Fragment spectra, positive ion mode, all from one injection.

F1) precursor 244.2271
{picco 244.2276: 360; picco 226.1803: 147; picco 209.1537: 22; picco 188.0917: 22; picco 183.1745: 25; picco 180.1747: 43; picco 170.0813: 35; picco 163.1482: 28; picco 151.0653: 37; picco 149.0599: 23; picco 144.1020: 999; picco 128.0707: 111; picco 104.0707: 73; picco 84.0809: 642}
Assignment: Ion formula C14H30NO2+; adduct and structure open. Retention time: 456 s.
Peaks:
  m/z 84.0809 C5H10N+
  m/z 104.0707 C4H10NO2+
  m/z 144.1020 C7H14NO2+
  m/z 180.1747 C12H22N+ (loss of C2H8O2)
  m/z 244.2276 C14H30NO2+ precursor

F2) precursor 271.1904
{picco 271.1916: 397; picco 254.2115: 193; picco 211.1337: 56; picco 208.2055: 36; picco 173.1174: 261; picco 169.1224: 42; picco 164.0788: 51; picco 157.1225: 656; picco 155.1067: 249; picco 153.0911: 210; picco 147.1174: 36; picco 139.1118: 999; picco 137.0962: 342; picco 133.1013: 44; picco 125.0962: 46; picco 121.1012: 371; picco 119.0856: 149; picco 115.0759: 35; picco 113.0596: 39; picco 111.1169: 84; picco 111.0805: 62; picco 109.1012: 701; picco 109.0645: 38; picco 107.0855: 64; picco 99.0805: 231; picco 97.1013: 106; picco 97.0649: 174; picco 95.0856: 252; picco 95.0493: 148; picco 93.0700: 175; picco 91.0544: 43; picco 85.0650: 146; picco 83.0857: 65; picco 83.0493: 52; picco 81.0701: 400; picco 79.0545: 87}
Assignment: Ion formula C15H27O4+; adduct and structure open. Retention time: 459 s.
Peaks:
  m/z 79.0545 C6H7+
  m/z 81.0701 C6H9+
  m/z 83.0493 C5H7O+
  m/z 83.0857 C6H11+
  m/z 85.0650 C5H9O+
  m/z 91.0544 C7H7+
  m/z 93.0700 C7H9+
  m/z 95.0493 C6H7O+
  m/z 95.0856 C7H11+
  m/z 97.0649 C6H9O+
  m/z 97.1013 C7H13+
  m/z 99.0805 C6H11O+
  m/z 107.0855 C8H11+
  m/z 109.1012 C8H13+
  m/z 111.0805 C7H11O+
  m/z 111.1169 C8H15+
  m/z 119.0856 C9H11+
  m/z 121.1012 C9H13+
  m/z 125.0962 C8H13O+
  m/z 133.1013 C10H13+
  m/z 137.0962 C9H13O+
  m/z 139.1118 C9H15O+
  m/z 153.0911 C9H13O2+
  m/z 155.1067 C9H15O2+
  m/z 157.1225 C9H17O2+
  m/z 169.1224 C10H17O2+
  m/z 173.1174 C9H17O3+ (loss of C6H10O)
  m/z 211.1337 C12H19O3+ (loss of C3H8O)
  m/z 271.1916 C15H27O4+ precursor

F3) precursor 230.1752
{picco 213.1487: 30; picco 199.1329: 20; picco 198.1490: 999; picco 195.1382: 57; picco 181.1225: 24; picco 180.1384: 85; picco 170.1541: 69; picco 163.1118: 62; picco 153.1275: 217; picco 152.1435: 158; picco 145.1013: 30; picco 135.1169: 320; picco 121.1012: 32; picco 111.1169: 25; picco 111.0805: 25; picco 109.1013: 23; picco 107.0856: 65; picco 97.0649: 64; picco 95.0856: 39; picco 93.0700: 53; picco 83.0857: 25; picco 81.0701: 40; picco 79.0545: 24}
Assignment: C12H24NO3+; most likely C12H23NO3 as [M+H]+. No structure assigned. Class: Fatty Acyls. Retention time: 452 s.
Peaks:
  m/z 81.0701 C6H9+
  m/z 93.0700 C7H9+
  m/z 97.0649 C6H9O+
  m/z 107.0856 C8H11+
  m/z 135.1169 C10H15+ (loss of C2H9NO3)
  m/z 152.1435 C10H18N+ (loss of C2H6O3)
  m/z 153.1275 C10H17O+ (loss of C2H7NO2)
  m/z 163.1118 C11H15O+ (loss of CH9NO2)
  m/z 170.1541 C10H20NO+ (loss of C2H4O2)
  m/z 180.1384 C11H18NO+ (loss of CH6O2)
  m/z 195.1382 C12H19O2+ (loss of H2O + NH3)
  m/z 198.1490 C11H20NO2+ (loss of CH4O)

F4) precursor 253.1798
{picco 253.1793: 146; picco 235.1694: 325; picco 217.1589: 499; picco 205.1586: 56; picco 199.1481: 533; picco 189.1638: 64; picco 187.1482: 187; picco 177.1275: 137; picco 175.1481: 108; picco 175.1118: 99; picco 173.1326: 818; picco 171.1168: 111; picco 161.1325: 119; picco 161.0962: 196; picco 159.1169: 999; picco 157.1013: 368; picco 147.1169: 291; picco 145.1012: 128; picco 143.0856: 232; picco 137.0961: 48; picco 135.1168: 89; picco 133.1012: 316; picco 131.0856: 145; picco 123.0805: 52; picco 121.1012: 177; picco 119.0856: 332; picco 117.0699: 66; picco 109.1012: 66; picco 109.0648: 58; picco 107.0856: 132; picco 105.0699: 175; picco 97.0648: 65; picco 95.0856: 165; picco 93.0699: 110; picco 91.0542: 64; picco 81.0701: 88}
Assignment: C15H25O3+; most likely C15H24O3 as [M+H]+. No structure assigned. Retention time: 449 s.
Peaks:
  m/z 81.0701 C6H9+
  m/z 91.0542 C7H7+
  m/z 93.0699 C7H9+
  m/z 95.0856 C7H11+
  m/z 97.0648 C6H9O+
  m/z 105.0699 C8H9+
  m/z 107.0856 C8H11+
  m/z 109.0648 C7H9O+
  m/z 109.1012 C8H13+
  m/z 117.0699 C9H9+
  m/z 119.0856 C9H11+
  m/z 121.1012 C9H13+
  m/z 123.0805 C8H11O+
  m/z 131.0856 C10H11+
  m/z 133.1012 C10H13+
  m/z 135.1168 C10H15+
  m/z 137.0961 C9H13O+
  m/z 147.1169 C11H15+
  m/z 157.1013 C12H13+ (loss of C3H12O3)
  m/z 159.1169 C12H15+ (loss of C3H10O3)
  m/z 161.1325 C12H17+ (loss of C3H8O3)
  m/z 171.1168 C13H15+ (loss of C2H10O3)
  m/z 173.1326 C13H17+ (loss of C2H8O3)
  m/z 175.1118 C12H15O+ (loss of C3H10O2)
  m/z 175.1481 C13H19+ (loss of C2H6O3)
  m/z 177.1275 C12H17O+ (loss of C3H8O2)
  m/z 187.1482 C14H19+ (loss of CH6O3)
  m/z 189.1638 C14H21+ (loss of CH2O2 + H2O)
  m/z 199.1481 C15H19+ (loss of 3 H2O)
  m/z 205.1586 C14H21O+ (loss of CH4O2)
  m/z 217.1589 C15H21O+ (loss of 2 H2O)
  m/z 235.1694 C15H23O2+ (loss of H2O)
  m/z 253.1793 C15H25O3+ precursor

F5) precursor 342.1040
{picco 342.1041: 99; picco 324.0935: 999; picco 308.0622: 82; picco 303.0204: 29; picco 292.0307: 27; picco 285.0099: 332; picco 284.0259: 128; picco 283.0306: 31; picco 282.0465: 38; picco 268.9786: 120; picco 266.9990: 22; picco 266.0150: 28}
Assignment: No annotation. Retention time: 456 s.

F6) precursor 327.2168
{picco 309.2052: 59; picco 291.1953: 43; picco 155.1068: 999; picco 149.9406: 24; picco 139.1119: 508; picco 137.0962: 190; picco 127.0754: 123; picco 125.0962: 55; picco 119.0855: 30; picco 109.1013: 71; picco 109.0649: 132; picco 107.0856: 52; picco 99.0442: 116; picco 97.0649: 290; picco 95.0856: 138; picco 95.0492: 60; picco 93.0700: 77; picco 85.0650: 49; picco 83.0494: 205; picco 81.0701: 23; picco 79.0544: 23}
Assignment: Ion formula C18H31O5+; adduct and structure open. Retention time: 453 s.
Peaks:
  m/z 83.0494 C5H7O+
  m/z 85.0650 C5H9O+
  m/z 93.0700 C7H9+
  m/z 95.0492 C6H7O+
  m/z 95.0856 C7H11+
  m/z 97.0649 C6H9O+
  m/z 99.0442 C5H7O2+
  m/z 107.0856 C8H11+
  m/z 109.0649 C7H9O+
  m/z 109.1013 C8H13+
  m/z 125.0962 C8H13O+
  m/z 127.0754 C7H11O2+
  m/z 137.0962 C9H13O+
  m/z 139.1119 C9H15O+
  m/z 155.1068 C9H15O2+
  m/z 291.1953 C18H27O3+ (loss of 2 H2O)

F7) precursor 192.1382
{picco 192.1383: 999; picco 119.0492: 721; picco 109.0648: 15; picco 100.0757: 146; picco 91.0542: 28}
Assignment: [M+H]+ of C12H17NO: DEET, CCN(CC)C(=O)c1cccc(C)c1. Class: Benzene and substituted derivatives. Retention time: 450 s.
Peaks:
  m/z 100.0757 C5H10NO+ (piece *C(=O)N(CC)CC)
  m/z 119.0492 C8H7O+ (piece *C(=O)c1cccc(C)c1)
  m/z 192.1383 C12H18NO+ precursor
Structure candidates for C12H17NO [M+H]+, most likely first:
  DEET, CCN(CC)C(=O)c1cccc(C)c1 (0.94)
  other (0.06)

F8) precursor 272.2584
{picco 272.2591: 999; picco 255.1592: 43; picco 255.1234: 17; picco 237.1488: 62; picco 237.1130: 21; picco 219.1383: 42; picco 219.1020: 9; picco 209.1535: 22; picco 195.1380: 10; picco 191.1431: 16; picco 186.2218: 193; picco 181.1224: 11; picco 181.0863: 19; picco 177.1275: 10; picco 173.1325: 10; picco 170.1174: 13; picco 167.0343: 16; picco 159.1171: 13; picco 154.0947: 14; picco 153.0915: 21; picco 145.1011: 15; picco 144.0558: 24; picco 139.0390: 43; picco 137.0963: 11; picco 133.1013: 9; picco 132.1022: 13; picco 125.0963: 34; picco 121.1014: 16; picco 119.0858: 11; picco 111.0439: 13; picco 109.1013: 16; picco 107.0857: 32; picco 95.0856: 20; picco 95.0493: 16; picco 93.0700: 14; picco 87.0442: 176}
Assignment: Ion formula C16H34NO2+; adduct and structure open. Retention time: 457 s.
Peaks:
  m/z 87.0442 C4H7O2+
  m/z 93.0700 C7H9+
  m/z 95.0493 C6H7O+
  m/z 95.0856 C7H11+
  m/z 107.0857 C8H11+
  m/z 109.1013 C8H13+
  m/z 119.0858 C9H11+
  m/z 121.1014 C9H13+
  m/z 125.0963 C8H13O+
  m/z 132.1022 C6H14NO2+
  m/z 133.1013 C10H13+
  m/z 137.0963 C9H13O+
  m/z 186.2218 C12H28N+ (loss of C4H6O2)
  m/z 272.2591 C16H34NO2+ precursor

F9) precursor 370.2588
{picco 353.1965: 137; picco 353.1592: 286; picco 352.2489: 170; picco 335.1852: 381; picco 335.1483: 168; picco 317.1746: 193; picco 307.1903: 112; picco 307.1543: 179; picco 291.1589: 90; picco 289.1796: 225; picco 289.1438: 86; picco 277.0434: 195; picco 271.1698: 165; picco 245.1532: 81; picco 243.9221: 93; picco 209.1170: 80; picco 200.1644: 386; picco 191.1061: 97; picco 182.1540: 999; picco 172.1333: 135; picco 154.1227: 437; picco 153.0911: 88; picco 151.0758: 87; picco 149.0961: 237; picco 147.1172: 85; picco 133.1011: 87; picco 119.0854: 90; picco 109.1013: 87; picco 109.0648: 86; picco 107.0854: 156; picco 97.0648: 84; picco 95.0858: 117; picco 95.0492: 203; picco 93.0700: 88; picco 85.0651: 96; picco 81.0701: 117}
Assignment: Ion formula C20H36NO5+; adduct and structure open. Retention time: 455 s.
Peaks:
  m/z 81.0701 C6H9+
  m/z 85.0651 C5H9O+
  m/z 93.0700 C7H9+
  m/z 95.0492 C6H7O+
  m/z 95.0858 C7H11+
  m/z 97.0648 C6H9O+
  m/z 107.0854 C8H11+
  m/z 109.0648 C7H9O+
  m/z 109.1013 C8H13+
  m/z 119.0854 C9H11+
  m/z 133.1011 C10H13+
  m/z 147.1172 C11H15+
  m/z 149.0961 C10H13O+
  m/z 151.0758 C9H11O2+
  m/z 153.0911 C9H13O2+
  m/z 154.1227 C9H16NO+
  m/z 172.1333 C9H18NO2+
  m/z 182.1540 C11H20NO+
  m/z 191.1061 C12H15O2+
  m/z 200.1644 C11H22NO2+
  m/z 209.1170 C12H17O3+
  m/z 271.1698 C18H23O2+ (loss of C2H13NO3)
  m/z 289.1796 C18H25O3+ (loss of C2H11NO2)
  m/z 307.1903 C18H27O4+ (loss of C2H9NO)
  m/z 352.2489 C20H34NO4+ (loss of H2O)

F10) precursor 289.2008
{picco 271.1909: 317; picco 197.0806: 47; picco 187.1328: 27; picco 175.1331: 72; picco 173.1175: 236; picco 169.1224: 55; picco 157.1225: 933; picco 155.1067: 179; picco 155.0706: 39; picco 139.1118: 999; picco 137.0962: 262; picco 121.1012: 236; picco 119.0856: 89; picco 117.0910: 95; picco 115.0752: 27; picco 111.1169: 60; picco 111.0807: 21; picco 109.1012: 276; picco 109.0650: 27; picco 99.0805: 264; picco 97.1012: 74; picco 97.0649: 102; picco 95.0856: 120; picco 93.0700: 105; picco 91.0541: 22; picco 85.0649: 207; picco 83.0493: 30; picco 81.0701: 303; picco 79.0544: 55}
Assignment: Ion formula C15H29O5+; adduct and structure open. Retention time: 460 s.
Peaks:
  m/z 79.0544 C6H7+
  m/z 81.0701 C6H9+
  m/z 85.0649 C5H9O+
  m/z 93.0700 C7H9+
  m/z 95.0856 C7H11+
  m/z 97.0649 C6H9O+
  m/z 97.1012 C7H13+
  m/z 99.0805 C6H11O+
  m/z 109.1012 C8H13+
  m/z 111.1169 C8H15+
  m/z 117.0910 C6H13O2+
  m/z 119.0856 C9H11+
  m/z 121.1012 C9H13+
  m/z 137.0962 C9H13O+
  m/z 139.1118 C9H15O+
  m/z 155.1067 C9H15O2+
  m/z 157.1225 C9H17O2+
  m/z 169.1224 C10H17O2+
  m/z 173.1175 C9H17O3+
  m/z 175.1331 C9H19O3+
  m/z 271.1909 C15H27O4+ (loss of H2O)

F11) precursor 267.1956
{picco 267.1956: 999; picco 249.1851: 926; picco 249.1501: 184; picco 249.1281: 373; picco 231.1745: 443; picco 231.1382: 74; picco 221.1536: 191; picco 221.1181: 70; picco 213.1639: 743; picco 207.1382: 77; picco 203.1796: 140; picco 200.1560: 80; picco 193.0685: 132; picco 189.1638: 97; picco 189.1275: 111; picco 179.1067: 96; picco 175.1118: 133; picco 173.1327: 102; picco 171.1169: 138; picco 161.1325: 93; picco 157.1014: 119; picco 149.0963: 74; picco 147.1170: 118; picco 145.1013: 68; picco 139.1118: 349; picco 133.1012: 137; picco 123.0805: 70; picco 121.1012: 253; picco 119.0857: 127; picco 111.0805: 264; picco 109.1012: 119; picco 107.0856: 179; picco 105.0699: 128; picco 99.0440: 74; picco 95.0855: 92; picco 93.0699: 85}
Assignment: Ion formula C16H27O3+; adduct and structure open. Retention time: 454 s.
Peaks:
  m/z 93.0699 C7H9+
  m/z 95.0855 C7H11+
  m/z 99.0440 C5H7O2+
  m/z 105.0699 C8H9+
  m/z 107.0856 C8H11+
  m/z 109.1012 C8H13+
  m/z 111.0805 C7H11O+
  m/z 119.0857 C9H11+
  m/z 121.1012 C9H13+
  m/z 123.0805 C8H11O+
  m/z 133.1012 C10H13+
  m/z 139.1118 C9H15O+
  m/z 145.1013 C11H13+
  m/z 147.1170 C11H15+
  m/z 149.0963 C10H13O+
  m/z 161.1325 C12H17+
  m/z 171.1169 C13H15+ (loss of C3H12O3)
  m/z 173.1327 C13H17+ (loss of C3H10O3)
  m/z 179.1067 C11H15O2+ (loss of C5H12O)
  m/z 189.1275 C13H17O+ (loss of C3H10O2)
  m/z 189.1638 C14H21+ (loss of C2H6O3)
  m/z 203.1796 C15H23+ (loss of CH2O2 + H2O)
  m/z 207.1382 C13H19O2+ (loss of C3H8O)
  m/z 213.1639 C16H21+ (loss of 3 H2O)
  m/z 221.1536 C14H21O2+ (loss of C2H6O)
  m/z 231.1745 C16H23O+ (loss of 2 H2O)
  m/z 249.1851 C16H25O2+ (loss of H2O)
  m/z 267.1956 C16H27O3+ precursor

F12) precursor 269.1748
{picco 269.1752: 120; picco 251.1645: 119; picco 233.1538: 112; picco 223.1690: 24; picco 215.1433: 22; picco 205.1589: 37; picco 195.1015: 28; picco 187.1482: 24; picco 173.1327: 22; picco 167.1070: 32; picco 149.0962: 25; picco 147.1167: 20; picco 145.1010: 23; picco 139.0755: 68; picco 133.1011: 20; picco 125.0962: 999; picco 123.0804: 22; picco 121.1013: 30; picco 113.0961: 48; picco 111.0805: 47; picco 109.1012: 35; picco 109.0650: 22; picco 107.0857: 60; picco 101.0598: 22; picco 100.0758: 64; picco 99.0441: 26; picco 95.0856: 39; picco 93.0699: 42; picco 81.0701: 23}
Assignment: C15H25O4+; most likely C15H24O4 as [M+H]+. No structure assigned. Retention time: 463 s.
Peaks:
  m/z 93.0699 C7H9+
  m/z 107.0857 C8H11+
  m/z 111.0805 C7H11O+
  m/z 113.0961 C7H13O+
  m/z 125.0962 C8H13O+
  m/z 139.0755 C8H11O2+
  m/z 233.1538 C15H21O2+ (loss of 2 H2O)
  m/z 251.1645 C15H23O3+ (loss of H2O)
  m/z 269.1752 C15H25O4+ precursor

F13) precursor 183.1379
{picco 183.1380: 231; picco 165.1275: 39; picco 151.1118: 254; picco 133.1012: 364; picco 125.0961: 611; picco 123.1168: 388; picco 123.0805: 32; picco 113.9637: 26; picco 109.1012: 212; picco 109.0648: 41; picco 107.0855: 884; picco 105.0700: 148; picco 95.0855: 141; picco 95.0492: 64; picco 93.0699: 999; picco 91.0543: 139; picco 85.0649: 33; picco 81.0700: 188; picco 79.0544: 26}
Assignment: Ion formula C11H19O2+; adduct and structure open. Retention time: 451 s.
Peaks:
  m/z 81.0700 C6H9+
  m/z 91.0543 C7H7+ (loss of C4H12O2)
  m/z 93.0699 C7H9+ (loss of C4H10O2)
  m/z 95.0492 C6H7O+ (loss of C5H12O)
  m/z 95.0855 C7H11+ (loss of C4H8O2)
  m/z 105.0700 C8H9+ (loss of C3H10O2)
  m/z 107.0855 C8H11+ (loss of C3H8O2)
  m/z 109.0648 C7H9O+ (loss of C4H10O)
  m/z 109.1012 C8H13+ (loss of C3H6O2)
  m/z 123.1168 C9H15+ (loss of C2H4O2)
  m/z 125.0961 C8H13O+ (loss of C3H6O)
  m/z 133.1012 C10H13+ (loss of CH6O2)
  m/z 151.1118 C10H15O+ (loss of CH4O)
  m/z 183.1380 C11H19O2+ precursor

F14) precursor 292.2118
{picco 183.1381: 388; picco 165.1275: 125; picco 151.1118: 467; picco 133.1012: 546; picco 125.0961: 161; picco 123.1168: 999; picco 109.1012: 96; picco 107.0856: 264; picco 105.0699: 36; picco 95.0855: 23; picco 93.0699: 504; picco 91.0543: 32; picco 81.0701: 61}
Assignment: Ion formula C14H30NO5+; adduct and structure open. Retention time: 450 s.
Peaks:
  m/z 81.0701 C6H9+
  m/z 93.0699 C7H9+
  m/z 107.0856 C8H11+
  m/z 109.1012 C8H13+
  m/z 123.1168 C9H15+
  m/z 125.0961 C8H13O+
  m/z 133.1012 C10H13+
  m/z 151.1118 C10H15O+
  m/z 165.1275 C11H17O+
  m/z 183.1381 C11H19O2+

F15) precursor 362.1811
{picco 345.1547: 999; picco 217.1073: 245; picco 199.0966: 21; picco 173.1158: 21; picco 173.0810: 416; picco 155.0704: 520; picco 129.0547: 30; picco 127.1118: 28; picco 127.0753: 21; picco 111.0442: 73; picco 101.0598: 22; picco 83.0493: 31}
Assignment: C16H28NO8+; most likely C16H24O8 as [M+NH4]+. No structure assigned. Retention time: 458 s.
Peaks:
  m/z 111.0442 C6H7O2+
  m/z 155.0704 C8H11O3+
  m/z 173.0810 C8H13O4+
  m/z 217.1073 C10H17O5+
  m/z 345.1547 C16H25O8+ (loss of NH3)
Structure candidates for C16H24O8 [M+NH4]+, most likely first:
  1,4,11,14-tetraoxacycloicosane-5,10,15,20-tetrone, O=C1CCCCC(=O)OCCOC(=O)CCCCC(=O)OCCO1 (0.44)
  1,6,11,16-tetraoxacycloicosane-2,5,12,15-tetrone, O=C1CCC(=O)OCCCCOC(=O)CCC(=O)OCCCCO1 (0.03)
  other (0.53)

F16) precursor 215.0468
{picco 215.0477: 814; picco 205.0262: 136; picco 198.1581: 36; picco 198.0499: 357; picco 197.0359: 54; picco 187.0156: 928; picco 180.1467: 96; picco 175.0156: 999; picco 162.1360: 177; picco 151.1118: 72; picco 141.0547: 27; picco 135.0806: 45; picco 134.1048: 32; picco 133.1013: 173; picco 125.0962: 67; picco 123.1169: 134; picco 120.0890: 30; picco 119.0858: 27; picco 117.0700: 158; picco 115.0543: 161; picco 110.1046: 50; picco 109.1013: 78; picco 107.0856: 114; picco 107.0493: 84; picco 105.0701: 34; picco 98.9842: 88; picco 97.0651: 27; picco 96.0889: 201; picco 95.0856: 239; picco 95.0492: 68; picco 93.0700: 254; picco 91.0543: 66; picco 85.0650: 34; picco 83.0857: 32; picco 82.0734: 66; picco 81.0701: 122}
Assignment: C9H12O4P+; most likely C9H11O4P as [M+H]+. No structure assigned. Retention time: 449 s.
Peaks:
  m/z 81.0701 C6H9+
  m/z 91.0543 C7H7+
  m/z 93.0700 C7H9+
  m/z 95.0492 C6H7O+
  m/z 95.0856 C7H11+
  m/z 98.9842 H4O4P+
  m/z 107.0493 C7H7O+
  m/z 107.0856 C8H11+
  m/z 115.0543 C9H7+ (loss of H5O4P)
  m/z 117.0700 C9H9+ (loss of H3PO4)
  m/z 135.0806 C9H11O+ (loss of HPO3)
  m/z 175.0156 C6H8O4P+ (loss of C3H4)
  m/z 187.0156 C7H8O4P+ (loss of C2H4)
  m/z 197.0359 C9H10O3P+ (loss of H2O)
  m/z 215.0477 C9H12O4P+ precursor

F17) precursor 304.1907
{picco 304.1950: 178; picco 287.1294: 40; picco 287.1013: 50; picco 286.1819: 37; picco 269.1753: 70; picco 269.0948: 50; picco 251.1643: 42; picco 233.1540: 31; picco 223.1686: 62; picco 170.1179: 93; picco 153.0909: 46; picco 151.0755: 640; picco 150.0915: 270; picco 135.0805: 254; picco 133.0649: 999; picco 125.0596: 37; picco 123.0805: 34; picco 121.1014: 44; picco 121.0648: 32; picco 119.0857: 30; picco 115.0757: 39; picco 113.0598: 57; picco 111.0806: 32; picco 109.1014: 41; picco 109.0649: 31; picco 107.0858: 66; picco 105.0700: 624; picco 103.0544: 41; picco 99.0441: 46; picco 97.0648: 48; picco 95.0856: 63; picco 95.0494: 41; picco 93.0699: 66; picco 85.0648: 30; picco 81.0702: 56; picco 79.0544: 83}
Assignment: Ion formula C18H26NO3+; adduct and structure open. Retention time: 457 s.
Peaks:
  m/z 79.0544 C6H7+
  m/z 81.0702 C6H9+
  m/z 93.0699 C7H9+
  m/z 95.0494 C6H7O+
  m/z 95.0856 C7H11+
  m/z 97.0648 C6H9O+
  m/z 99.0441 C5H7O2+
  m/z 103.0544 C8H7+
  m/z 105.0700 C8H9+
  m/z 107.0858 C8H11+
  m/z 109.1014 C8H13+
  m/z 113.0598 C6H9O2+
  m/z 121.1014 C9H13+
  m/z 133.0649 C9H9O+
  m/z 135.0805 C9H11O+
  m/z 150.0915 C9H12NO+
  m/z 151.0755 C9H11O2+
  m/z 153.0909 C9H13O2+
  m/z 170.1179 C9H16NO2+
  m/z 223.1686 C14H23O2+ (loss of C4H3NO)
  m/z 251.1643 C15H23O3+ (loss of C3H3N)

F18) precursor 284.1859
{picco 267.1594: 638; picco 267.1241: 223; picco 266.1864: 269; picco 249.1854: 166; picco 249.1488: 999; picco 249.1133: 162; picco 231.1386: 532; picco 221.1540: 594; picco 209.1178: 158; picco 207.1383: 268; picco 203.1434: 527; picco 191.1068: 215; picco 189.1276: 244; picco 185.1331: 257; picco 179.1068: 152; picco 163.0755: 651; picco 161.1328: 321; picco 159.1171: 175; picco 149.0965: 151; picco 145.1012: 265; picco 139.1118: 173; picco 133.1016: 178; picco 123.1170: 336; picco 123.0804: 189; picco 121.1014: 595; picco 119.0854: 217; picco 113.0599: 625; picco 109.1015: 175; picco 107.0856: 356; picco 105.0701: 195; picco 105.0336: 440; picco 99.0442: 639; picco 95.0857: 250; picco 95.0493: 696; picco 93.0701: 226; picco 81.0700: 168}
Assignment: C15H26NO4+; most likely C15H22O4 as [M+NH4]+. No structure assigned. Retention time: 453 s.
Peaks:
  m/z 81.0700 C6H9+
  m/z 93.0701 C7H9+
  m/z 95.0493 C6H7O+
  m/z 95.0857 C7H11+
  m/z 99.0442 C5H7O2+
  m/z 105.0336 C7H5O+
  m/z 105.0701 C8H9+
  m/z 107.0856 C8H11+
  m/z 109.1015 C8H13+
  m/z 113.0599 C6H9O2+
  m/z 119.0854 C9H11+
  m/z 121.1014 C9H13+
  m/z 123.0804 C8H11O+
  m/z 123.1170 C9H15+
  m/z 133.1016 C10H13+
  m/z 139.1118 C9H15O+
  m/z 145.1012 C11H13+
  m/z 149.0965 C10H13O+
  m/z 159.1171 C12H15+
  m/z 161.1328 C12H17+
  m/z 179.1068 C11H15O2+
  m/z 185.1331 C14H17+ (loss of CH9NO4)
  m/z 189.1276 C13H17O+ (loss of C2H9NO3)
  m/z 191.1068 C12H15O2+ (loss of C3H11NO2)
  m/z 203.1434 C14H19O+ (loss of CH7NO3)
  m/z 207.1383 C13H19O2+ (loss of C2H7NO2)
  m/z 209.1178 C12H17O3+ (loss of C3H9NO)
  m/z 221.1540 C14H21O2+ (loss of CH5NO2)
  m/z 231.1386 C15H19O2+ (loss of 2 H2O + NH3)
  m/z 249.1488 C15H21O3+ (loss of H2O + NH3)
  m/z 267.1594 C15H23O4+ (loss of NH3)

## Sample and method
Source given for the study: environmental samples
Instrument: Q Exactive
Preparation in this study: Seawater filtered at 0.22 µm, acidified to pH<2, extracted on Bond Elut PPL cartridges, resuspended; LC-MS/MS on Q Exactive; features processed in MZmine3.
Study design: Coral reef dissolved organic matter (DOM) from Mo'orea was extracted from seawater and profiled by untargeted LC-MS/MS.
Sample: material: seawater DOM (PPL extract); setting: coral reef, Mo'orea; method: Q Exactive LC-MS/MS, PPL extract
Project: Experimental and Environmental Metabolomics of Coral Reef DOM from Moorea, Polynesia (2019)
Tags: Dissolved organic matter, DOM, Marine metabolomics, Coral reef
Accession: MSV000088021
